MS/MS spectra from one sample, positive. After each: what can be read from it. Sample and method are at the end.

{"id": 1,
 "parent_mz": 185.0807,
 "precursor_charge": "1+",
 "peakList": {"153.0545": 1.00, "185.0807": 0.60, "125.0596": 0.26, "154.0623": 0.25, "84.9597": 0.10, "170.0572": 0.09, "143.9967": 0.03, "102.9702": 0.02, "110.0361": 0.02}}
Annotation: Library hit: 3,4,5-Trimethoxyphenol; C9H12O4; [M+H]+; c1(O)cc(OC)c(OC)c(OC)c1. Class: Benzenoids / Phenols. RT = 1.8 min

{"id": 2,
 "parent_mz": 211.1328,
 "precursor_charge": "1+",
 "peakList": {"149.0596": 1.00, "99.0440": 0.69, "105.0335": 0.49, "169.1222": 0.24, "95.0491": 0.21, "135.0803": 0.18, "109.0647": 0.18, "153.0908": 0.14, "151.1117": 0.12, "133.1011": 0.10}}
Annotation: Ion formula C12H19O3+; adduct and structure open. RT = 2.0 min

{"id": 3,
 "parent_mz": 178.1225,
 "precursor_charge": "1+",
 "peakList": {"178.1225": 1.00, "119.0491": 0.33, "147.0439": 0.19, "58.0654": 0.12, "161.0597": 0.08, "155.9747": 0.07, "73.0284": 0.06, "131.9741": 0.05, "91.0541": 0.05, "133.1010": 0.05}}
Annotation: Ion formula C11H16NO+; adduct and structure open. RT = 2.0 min.
Candidates for C11H16NO [M]+, with the chance of each: 33% trimethyl(phenacyl)azanium, C[N+](C)(C)CC(=O)c1ccccc1; 67% none of these

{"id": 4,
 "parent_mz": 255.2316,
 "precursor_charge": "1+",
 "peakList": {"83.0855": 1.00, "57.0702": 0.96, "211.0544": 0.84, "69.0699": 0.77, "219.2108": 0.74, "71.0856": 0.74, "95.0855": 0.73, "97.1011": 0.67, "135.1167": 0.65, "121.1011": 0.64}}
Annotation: Ion formula C16H31O2+; adduct and structure open. RT = 2.0 min

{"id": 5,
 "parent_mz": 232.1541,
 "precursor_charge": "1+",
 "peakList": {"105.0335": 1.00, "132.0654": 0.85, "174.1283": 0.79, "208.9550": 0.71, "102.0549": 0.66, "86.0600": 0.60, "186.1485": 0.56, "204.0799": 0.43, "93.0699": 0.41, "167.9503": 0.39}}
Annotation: Ion formula C11H22NO4+; adduct and structure open. RT = 2.1 min

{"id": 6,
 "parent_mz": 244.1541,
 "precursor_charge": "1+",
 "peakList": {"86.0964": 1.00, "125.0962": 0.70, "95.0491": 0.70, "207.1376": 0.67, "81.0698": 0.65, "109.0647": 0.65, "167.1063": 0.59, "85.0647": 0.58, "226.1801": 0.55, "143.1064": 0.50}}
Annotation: Ion formula C12H22NO4+; adduct and structure open. RT = 2.1 min

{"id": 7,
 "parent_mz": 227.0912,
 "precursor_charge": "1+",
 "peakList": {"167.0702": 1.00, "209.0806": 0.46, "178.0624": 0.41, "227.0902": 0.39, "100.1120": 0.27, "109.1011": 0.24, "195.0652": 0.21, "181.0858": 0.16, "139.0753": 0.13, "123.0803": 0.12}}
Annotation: Ion formula probably C11H15O5+. May be an in-source fragment. RT = 2.1 min

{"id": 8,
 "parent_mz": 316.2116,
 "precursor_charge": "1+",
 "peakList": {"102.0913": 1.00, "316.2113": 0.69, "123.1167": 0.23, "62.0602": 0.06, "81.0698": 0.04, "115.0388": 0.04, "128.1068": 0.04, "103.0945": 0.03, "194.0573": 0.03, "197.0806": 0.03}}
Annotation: Likely formula C16H29NO5 ([M+H]+, ion C16H30NO5+). Likely class: Fatty Acyls. RT = 2.1 min.
Candidates for C16H29NO5 [M+H]+, with the chance of each: 11% COC(=O)CCC(=O)OCCN1C(C)(C)CC(O)CC1(C)C; 3% CC1(C)CC(OC(=O)CCCC(=O)O)CC(C)(C)N1CCO (in silico); 3% COC(=O)CCC(=O)OC1CC(C)(C)N(CCO)C(C)(C)C1 (in silico); 83% none of these

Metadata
Source given for the study: built environment
MS platform: Q Exactive
Surface location: elevatorFloor
Extract: 50% ethanol
Setting: office building
Method: C18 positive ESI Q Exactive Plus
Material: linoleum surface swab
Title: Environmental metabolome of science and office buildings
